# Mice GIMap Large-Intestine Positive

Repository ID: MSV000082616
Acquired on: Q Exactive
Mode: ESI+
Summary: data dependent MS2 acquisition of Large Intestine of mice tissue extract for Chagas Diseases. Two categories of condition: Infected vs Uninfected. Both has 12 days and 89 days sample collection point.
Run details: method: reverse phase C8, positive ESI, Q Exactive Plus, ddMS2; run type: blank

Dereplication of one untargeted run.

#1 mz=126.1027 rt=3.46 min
55.0544	4	C4H7+ loss of C2H5N3
56.0497	5	C3H6N+ loss of C3H6N2
58.0653	5	C3H8N+ loss of C3H4N2
59.0607	43	C2H7N2+ loss of C4H5N
68.0496	44	C4H6N+ loss of C2H6N2
70.0651	6	C4H8N+ loss of C2H4N2
80.0496	8	C5H6N+ loss of CH6N2
81.0334	5
81.0448	7	C4H5N2+ loss of C2H7N
82.0651	5	C5H8N+ loss of CH4N2
83.0603	7	C4H7N2+ loss of C2H5N
84.0445	10
84.0809	8	C5H10N+ loss of CH2N2
85.0761	20	C4H9N2+ loss of C2H3N
86.0839	4
98.0600	5
98.0714	2	C4H8N3+ loss of C2H4
108.0116	3
108.0445	13
109.0762	17	C6H9N2+ loss of NH3
111.0791	2
126.1026	100	C6H12N3+ precursor
Result: Ion formula C6H12N3+; adduct and structure open.

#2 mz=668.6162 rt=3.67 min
55.0546	5	C4H7+
57.0703	23	C4H9+
67.0544	4
69.0700	6	C5H9+
71.0857	11	C5H11+
73.0285	4	C3H5O2+
81.0700	5	C6H9+
83.0855	5	C6H11+
85.1012	5	C6H13+
95.0855	8	C7H11+
283.2633	100	C18H35O2+
311.2946	93	C20H39O2+
668.6185	25	C41H82NO5+ precursor
Result: Ion formula probably C41H82NO5+.

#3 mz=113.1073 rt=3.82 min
54.0342	18	C3H4N+ loss of C3H9N
56.0497	5	C3H6N+ loss of C3H7N
58.0654	3
60.0446	5
62.9293	26
68.0496	4
69.0336	42
69.0448	12	C3H5N2+ loss of C3H8
70.0288	13
70.0652	15	C4H8N+ loss of C2H5N
81.0447	4
83.0604	100	C4H7N2+ loss of C2H6
93.0040	9
95.0602	9
96.0080	8
96.0809	11	C6H10N+ loss of NH3
102.0096	11
102.9477	4
103.9556	26
113.1073	36	C6H13N2+ precursor
Result: Ion C6H13N2+, likely [M+H]+ of C6H12N2; structure open.
Chance of each structure for C6H12N2 [M+H]+: 1,4-Diazabicyclo[2.2.2]octane, C1CN2CCN1CC2, p=0.23; 5,6-dimethyl-1,2,3,6-tetrahydropyrazine, CC1=NCCNC1C, p=0.04; something else, p=0.73

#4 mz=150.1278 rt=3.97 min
56.0499	2	C3H6N+ loss of C7H10
67.0292	1
68.0497	3	C4H6N+ loss of C6H10
80.0494	1	C5H6N+ loss of C5H10
81.0446	1
82.0654	2	C5H8N+ loss of C5H8
94.0652	1	C6H8N+ loss of C4H8
95.0602	1
104.0530	1
105.0697	3	C8H9+ loss of C2H7N
107.0606	1
107.0729	3	C7H9N+•
109.0762	6
110.0838	6
122.0600	1
122.0710	1
122.0964	20	C8H12N+ loss of C2H4
123.0748	1
123.0917	2
133.0761	2
135.1043	2
150.1277	100	C10H16N+ precursor
Result: Ion formula C10H16N+; adduct and structure open.

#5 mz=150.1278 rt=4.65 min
56.0499	2	C3H6N+ loss of C7H10
67.0293	2
68.0325	1
68.0497	4	C4H6N+ loss of C6H10
80.0495	1	C5H6N+ loss of C5H10
82.0651	3	C5H8N+ loss of C5H8
83.0603	1
94.0651	1	C6H8N+ loss of C4H8
95.0605	2
105.0701	2	C8H9+ loss of C2H7N
107.0605	2
107.0728	3	C7H9N+•
108.0561	1
109.0763	8
110.0839	9
122.0712	2
122.0965	19	C8H12N+ loss of C2H4
123.0749	1
123.0918	4
133.0761	3
135.1042	2
150.1278	100	C10H16N+ precursor
Result: Ion formula C10H16N+; adduct and structure open.

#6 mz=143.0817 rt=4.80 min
55.0544	19	C4H7+ loss of C2H4N2O2
56.0497	100	C3H6N+ loss of C3H5NO2
59.0606	27	C2H7N2+ loss of C4H4O2
69.0336	24	C4H5O+ loss of C2H6N2O
70.0651	15	C4H8N+ loss of C2H3NO2
72.0809	30	C4H10N+ loss of C2HNO2
84.0443	19	C4H6NO+ loss of C2H5NO
97.0286	20	C5H5O2+ loss of CH6N2
97.0760	28	C5H9N2+ loss of CH2O2
98.0602	27	C5H8NO+ loss of CH3NO
98.0964	33
101.0710	18	C4H9N2O+ loss of C2H2O
101.1064	17
125.0232	30
143.0814	32	C6H11N2O2+ precursor
Result: Ion formula C6H11N2O2+; adduct and structure open.

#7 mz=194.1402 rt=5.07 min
56.0499	17	C3H6N+ loss of C6H10N4
58.0654	13	C3H8N+ loss of C6H8N4
59.0607	17	C2H7N2+ loss of C7H9N3
68.0498	15	C4H6N+ loss of C5H10N4
70.0652	32	C4H8N+ loss of C5H8N4
83.0605	25	C4H7N2+ loss of C5H9N3
84.0807	16	C5H10N+ loss of C4H6N4
85.0760	27	C4H9N2+ loss of C5H7N3
95.0604	26	C5H7N2+ loss of C4H9N3
109.0761	24	C6H9N2+ loss of C3H7N3
110.0714	40	C5H8N3+ loss of C4H8N2
111.0917	43	C6H11N2+ loss of C3H5N3
112.0870	56	C5H10N3+ loss of C4H6N2
114.1026	13	C5H12N3+ loss of C4H4N2
123.9649	13
135.0441	39
136.0870	83	C7H10N3+ loss of C2H6N2
151.0977	41	C7H11N4+ loss of C2H5N
152.1177	14	C8H14N3+ loss of CH2N2
153.1136	45	C7H13N4+ loss of C2H3N
177.1132	34
194.1404	100	C9H16N5+ precursor
Result: Ion formula probably C9H16N5+.

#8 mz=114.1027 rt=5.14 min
55.0546	15	C4H7+ loss of CH5N3
56.0498	7	C3H6N+ loss of C2H6N2
58.0654	18	C3H8N+ loss of C2H4N2
62.9293	5
64.9274	7
68.0497	10	C4H6N+ loss of CH6N2
69.0337	5
69.0700	17
70.0370	5
70.0653	26	C4H8N+ loss of CH4N2
71.0605	5	C3H7N2+ loss of C2H5N
72.0809	31	C4H10N+ loss of CH2N2
79.0543	20
83.0602	4	C4H7N2+ loss of CH5N
84.0637	16
86.0601	6
86.0712	9	C3H8N3+ loss of C2H4
96.0808	14
97.0653	7
97.0761	24	C5H9N2+ loss of NH3
105.9537	7
114.1028	100	C5H12N3+ precursor
Result: Ion formula C5H12N3+; adduct and structure open.

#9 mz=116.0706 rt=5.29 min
58.0654	6	C3H8N+ loss of C2H2O2
70.0653	100	C4H8N+ pyrrolinium (proline/pyrrolidine immonium)
72.0556	6
72.0808	5	C4H10N+ loss of CO2
74.0601	5	C3H8NO+ loss of C2H2O
88.0756	4	C4H10NO+ loss of CO
98.0713	7
98.0966	5
116.0707	14	C5H10NO2+ precursor
Result: Proline, O=C(O)C1CCCN1; C5H9NO2, [M+H]+. No standard was run.
Chance of each structure for C5H9NO2 [M+H]+: Proline, O=C(O)C1CCCN1, p=0.91; something else, p=0.09
